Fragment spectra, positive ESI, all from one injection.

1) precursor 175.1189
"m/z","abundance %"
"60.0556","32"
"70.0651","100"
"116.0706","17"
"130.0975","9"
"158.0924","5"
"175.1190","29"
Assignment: Neutral formula C6H14N4O2 ([M+H]+); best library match Arginine, SMILES N=C(N)NCCCC(N)C(=O)O.
Fragment ions: 175.1190 precursor; 158.0924 C6H12N3O2+ loss of NH3; 130.0975 C5H12N3O+ loss of CH3NO; 116.0706 C5H10NO2+ loss of CH5N3; 70.0651 C4H8N+

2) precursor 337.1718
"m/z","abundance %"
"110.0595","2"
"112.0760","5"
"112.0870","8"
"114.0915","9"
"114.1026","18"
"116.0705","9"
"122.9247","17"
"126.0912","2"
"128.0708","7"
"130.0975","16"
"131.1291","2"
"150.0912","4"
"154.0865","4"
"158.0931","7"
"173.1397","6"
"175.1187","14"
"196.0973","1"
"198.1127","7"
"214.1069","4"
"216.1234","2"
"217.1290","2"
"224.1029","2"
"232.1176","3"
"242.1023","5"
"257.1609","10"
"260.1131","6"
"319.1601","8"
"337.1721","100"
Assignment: Ion C12H25N4O7+, likely [M+H]+ of C12H24N4O7; structure open.
Fragment ions: 337.1721 precursor; 260.1131 C11H18NO6+ loss of CH7N3O; 257.1609 C11H21N4O3+ loss of CH4O4; 242.1023 C11H16NO5+ loss of CH9N3O2; 232.1176 C10H18NO5+; 224.1029 C10H14N3O3+; 217.1290 C8H17N4O3+; 216.1234 C10H18NO4+; 214.1069 C10H16NO4+; 198.1127 C10H16NO3+; 196.0973 C10H14NO3+; 175.1187 C6H15N4O2+; 173.1397 C7H17N4O+; 158.0931 C6H12N3O2+; 154.0865 C8H12NO2+; 150.0912 C9H12NO+; 131.1291 C5H15N4+; 130.0975 C5H12N3O+; 128.0708 C6H10NO2+; 126.0912 C7H12NO+; 116.0705 C5H10NO2+; 114.1026 C5H12N3+; 114.0915 C6H12NO+; 112.0870 C5H10N3+; 112.0760 C6H10NO+; 110.0595 C6H8NO+
Candidates for C12H24N4O7 [M+H]+, with the chance of each: N2-Fructopyranosylarginine, N=C(N)NCCCC(NCC1(O)OCC(O)C(O)C1O)C(=O)O 0.17; NC(N)=NCCCC(NC(C=O)C(O)C(O)C(O)CO)C(=O)O (in silico) 0.08; NC(N)=NCCCC(NC1C(O)OC(CO)C(O)C1O)C(=O)O 0.07; NC(N)=NCCCC(NCC(=O)C(O)C(O)C(O)CO)C(=O)O 0.06; none of these 0.62

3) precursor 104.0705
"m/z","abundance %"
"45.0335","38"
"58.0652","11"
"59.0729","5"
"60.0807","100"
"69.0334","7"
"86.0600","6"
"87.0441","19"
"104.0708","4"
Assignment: Ion C4H10NO2+, likely [M+H]+ of C4H9NO2; structure open.
Fragment ions: 104.0708 precursor; 87.0441 C4H7O2+ loss of NH3; 86.0600 C4H8NO+ loss of H2O; 69.0334 C4H5O+ loss of H2O + NH3; 60.0807 C3H10N+ loss of CO2; 58.0652 C3H8N+ loss of CH2O2; 45.0335 C2H5O+ loss of C2H5NO
Candidates, with the chance of each: 3-aminoisobutanoic acid, CC(CN)C(=O)O as [M+H]+ 0.10; carboxy(trimethyl)azanium, C[N+](C)(C)C(=O)O as [M]+ 0.06; gamma-Aminobutyric acid, NCCCC(=O)O as [M+H]+ 0.04; none of these 0.80

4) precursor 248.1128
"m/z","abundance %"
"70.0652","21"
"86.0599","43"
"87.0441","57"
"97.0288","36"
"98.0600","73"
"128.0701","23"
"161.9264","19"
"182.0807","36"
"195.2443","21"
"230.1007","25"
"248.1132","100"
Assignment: The ion is C10H18NO6+.
Fragment ions: 248.1132 precursor; 182.0807 C9H12NO3+ loss of CH6O3; 128.0701 C6H10NO2+; 98.0600 C5H8NO+; 97.0288 C5H5O2+; 87.0441 C4H7O2+; 86.0599 C4H8NO+; 70.0652 C4H8N+

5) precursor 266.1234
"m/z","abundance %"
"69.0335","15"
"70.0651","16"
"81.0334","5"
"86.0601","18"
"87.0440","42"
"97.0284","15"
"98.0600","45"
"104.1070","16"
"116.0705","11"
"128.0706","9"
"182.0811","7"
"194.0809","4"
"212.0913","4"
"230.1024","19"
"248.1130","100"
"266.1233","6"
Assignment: Ion C10H20NO7+, likely [M+H]+ of C10H19NO7; structure open.
Fragment ions: 266.1233 precursor; 248.1130 C10H18NO6+ loss of H2O; 230.1024 C10H16NO5+ loss of 2 H2O; 212.0913 C10H14NO4+ loss of 3 H2O; 194.0809 C10H12NO3+ loss of H8O4; 182.0811 C9H12NO3+ loss of CH8O4; 128.0706 C6H10NO2+; 116.0705 C5H10NO2+; 104.1070 C5H14NO+; 98.0600 C5H8NO+; 97.0284 C5H5O2+; 87.0440 C4H7O2+; 86.0601 C4H8NO+; 81.0334 C5H5O+; 70.0651 C4H8N+; 69.0335 C4H5O+
Candidates for C10H19NO7 [M+H]+, with the chance of each: 1-[(3-carboxypropyl)amino]-1-deoxy-fructofuranose, O=C(O)CCCNCC1(O)OC(CO)C(O)C1O 0.30; O=C(O)CCCNCC1(O)OCC(O)C(O)C1O 0.09; O=C(O)CCCNC1C(O)OC(CO)C(O)C1O 0.06; O=C(O)CCCNCC(=O)C(O)C(O)C(O)CO 0.04; O=C(O)CCCNCC1OC(O)(CO)C(O)C1O 0.03; none of these 0.48

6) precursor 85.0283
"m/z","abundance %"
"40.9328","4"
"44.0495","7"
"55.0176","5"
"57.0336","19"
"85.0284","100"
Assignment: The ion is C4H5O2+. Possibly formed in the source.
Fragment ions: 85.0284 precursor; 57.0336 C3H5O+ loss of CO; 55.0176 C3H3O+ loss of CH2O

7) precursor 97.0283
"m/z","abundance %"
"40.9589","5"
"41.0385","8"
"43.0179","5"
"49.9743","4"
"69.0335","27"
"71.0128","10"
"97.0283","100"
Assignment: The ion is C5H5O2+.
Fragment ions: 97.0283 precursor; 71.0128 C3H3O2+ loss of C2H2; 69.0335 C4H5O+ loss of CO; 43.0179 C2H3O+ loss of C3H2O; 41.0385 C3H5+ loss of C2O2

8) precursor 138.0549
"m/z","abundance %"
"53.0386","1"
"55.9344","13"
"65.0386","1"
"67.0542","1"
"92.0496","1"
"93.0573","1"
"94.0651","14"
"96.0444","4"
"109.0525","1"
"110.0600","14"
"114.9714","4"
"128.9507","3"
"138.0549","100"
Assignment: The ion is C7H8NO2+.
Fragment ions: 138.0549 precursor; 110.0600 C6H8NO+ loss of CO; 96.0444 C5H6NO+ loss of C2H2O; 94.0651 C6H8N+ loss of CO2; 92.0496 C6H6N+ loss of CH2O2; 67.0542 C5H7+ loss of C2HNO2; 65.0386 C5H5+ loss of C2H3NO2; 53.0386 C4H5+ loss of C3H3NO2

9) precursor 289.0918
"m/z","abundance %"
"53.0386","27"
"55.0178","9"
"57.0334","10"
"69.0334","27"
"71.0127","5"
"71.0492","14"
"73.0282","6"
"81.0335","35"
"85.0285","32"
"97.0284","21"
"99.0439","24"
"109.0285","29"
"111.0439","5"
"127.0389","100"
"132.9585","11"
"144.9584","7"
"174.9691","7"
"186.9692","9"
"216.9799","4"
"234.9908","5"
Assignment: The ion is C12H17O8+.
Fragment ions: 127.0389 C6H7O3+; 111.0439 C6H7O2+; 109.0285 C6H5O2+; 99.0439 C5H7O2+; 97.0284 C5H5O2+; 85.0285 C4H5O2+; 81.0335 C5H5O+; 73.0282 C3H5O2+; 71.0492 C4H7O+; 71.0127 C3H3O2+; 69.0334 C4H5O+; 57.0334 C3H5O+; 55.0178 C3H3O+; 53.0386 C4H5+

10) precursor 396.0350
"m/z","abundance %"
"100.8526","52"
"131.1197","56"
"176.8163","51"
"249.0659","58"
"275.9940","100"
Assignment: No annotation.

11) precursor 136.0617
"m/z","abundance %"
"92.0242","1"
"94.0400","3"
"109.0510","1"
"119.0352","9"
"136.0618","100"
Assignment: The ion is C5H6N5+.
Fragment ions: 136.0618 precursor; 119.0352 C5H3N4+ loss of NH3; 109.0510 C4H5N4+ loss of HCN; 94.0400 C4H4N3+ loss of CH2N2; 92.0242 C4H2N3+ loss of CH4N2

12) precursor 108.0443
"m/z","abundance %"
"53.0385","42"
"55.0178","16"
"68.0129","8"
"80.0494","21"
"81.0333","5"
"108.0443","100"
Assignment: Best ion formula, uncertain: C6H6NO+.
Fragment ions: 108.0443 precursor; 81.0333 C5H5O+ loss of HCN; 80.0494 C5H6N+ loss of CO; 68.0129 C3H2NO+ loss of C3H4; 55.0178 C3H3O+ loss of C3H3N; 53.0385 C4H5+ loss of C2HNO

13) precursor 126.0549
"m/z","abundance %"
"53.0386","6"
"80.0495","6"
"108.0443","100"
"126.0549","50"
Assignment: The ion is C6H8NO2+. Likely class: Pyridines and derivatives.
Fragment ions: 126.0549 precursor; 108.0443 C6H6NO+ loss of H2O; 80.0495 C5H6N+ loss of CH2O2; 53.0386 C4H5+ loss of C2H3NO2

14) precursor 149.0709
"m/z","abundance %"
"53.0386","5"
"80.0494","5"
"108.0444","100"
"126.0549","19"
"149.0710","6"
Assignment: The ion is C8H9N2O+.
Fragment ions: 149.0710 precursor; 108.0444 C6H6NO+ loss of C2H3N; 80.0494 C5H6N+ loss of C3H3NO; 53.0386 C4H5+ loss of C4H4N2O

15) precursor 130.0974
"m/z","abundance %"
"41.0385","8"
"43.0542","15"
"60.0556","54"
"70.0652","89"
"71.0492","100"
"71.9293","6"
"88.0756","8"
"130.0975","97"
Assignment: The ion is C5H12N3O+.
Fragment ions: 130.0975 precursor; 88.0756 C4H10NO+ loss of CH2N2; 71.0492 C4H7O+ loss of CH5N3; 70.0652 C4H8N+ loss of CH4N2O; 43.0542 C3H7+ loss of C2H5N3O; 41.0385 C3H5+ loss of C2H7N3O

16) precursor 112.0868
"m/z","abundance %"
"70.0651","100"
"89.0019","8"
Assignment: The ion is C5H10N3+.
Fragment ions: 70.0651 C4H8N+ loss of CH2N2
Candidates for C5H9N3 [M+H]+, with the chance of each: 2,5-dihydropyrrole-1-carboximidamide, N=C(N)N1CC=CC1 0.20; pyrrolidin-2-ylcyanamide, N#CNC1CCCN1 0.20; none of these 0.60

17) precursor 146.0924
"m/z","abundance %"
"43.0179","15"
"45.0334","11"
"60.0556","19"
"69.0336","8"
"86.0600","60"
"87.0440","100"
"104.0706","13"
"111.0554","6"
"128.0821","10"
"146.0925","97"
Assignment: [M+H]+, C5H11N3O2, N=C(N)NCCCC(=O)O, 4-guanidinobutanoic acid [level 2].
Fragment ions: 146.0925 precursor; 128.0821 C5H10N3O+ loss of H2O; 111.0554 C5H7N2O+ loss of H2O + NH3; 104.0706 C4H10NO2+ loss of CH2N2; 87.0440 C4H7O2+ loss of CH5N3; 86.0600 C4H8NO+ loss of CH4N2O; 69.0336 C4H5O+ loss of CH7N3O; 45.0334 C2H5O+; 43.0179 C2H3O+

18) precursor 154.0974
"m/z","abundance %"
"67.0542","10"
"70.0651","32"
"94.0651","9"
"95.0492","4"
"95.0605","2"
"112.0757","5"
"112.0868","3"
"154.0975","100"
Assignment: The ion is C7H12N3O+.
Fragment ions: 154.0975 precursor; 112.0868 C5H10N3+ loss of C2H2O; 112.0757 C6H10NO+ loss of CH2N2; 95.0605 C5H7N2+ loss of C2H5NO; 95.0492 C6H7O+ loss of CH5N3; 94.0651 C6H8N+ loss of CH4N2O; 70.0651 C4H8N+ loss of C3H4N2O; 67.0542 C5H7+ loss of C2H5N3O

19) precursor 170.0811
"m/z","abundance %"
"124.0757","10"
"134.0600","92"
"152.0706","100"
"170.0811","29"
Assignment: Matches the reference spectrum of pyridoxine. Formula C8H11NO3, ion [M+H]+, structure c1nc(C)c(O)c(CO)c1CO. A positional isomer or stereoisomer could give the same spectrum.
Fragment ions: 170.0811 precursor; 152.0706 C8H10NO2+ loss of H2O; 134.0600 C8H8NO+ loss of 2 H2O; 124.0757 C7H10NO+ loss of CH2O2

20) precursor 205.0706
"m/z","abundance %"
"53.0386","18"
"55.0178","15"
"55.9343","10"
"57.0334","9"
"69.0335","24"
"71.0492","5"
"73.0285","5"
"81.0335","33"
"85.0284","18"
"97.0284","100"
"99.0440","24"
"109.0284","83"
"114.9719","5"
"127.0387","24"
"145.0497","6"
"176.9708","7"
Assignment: The ion is C8H13O6+.
Fragment ions: 145.0497 C6H9O4+ loss of C2H4O2; 127.0387 C6H7O3+ loss of C2H6O3; 109.0284 C6H5O2+ loss of C2H8O4; 99.0440 C5H7O2+; 97.0284 C5H5O2+; 85.0284 C4H5O2+; 81.0335 C5H5O+; 73.0285 C3H5O2+; 71.0492 C4H7O+; 69.0335 C4H5O+; 57.0334 C3H5O+; 55.0178 C3H3O+; 53.0386 C4H5+

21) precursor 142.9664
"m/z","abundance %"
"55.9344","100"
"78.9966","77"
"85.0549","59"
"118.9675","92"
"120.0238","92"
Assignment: Unknown.

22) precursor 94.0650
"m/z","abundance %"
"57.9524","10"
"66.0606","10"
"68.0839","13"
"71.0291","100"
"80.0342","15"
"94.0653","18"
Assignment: No annotation.
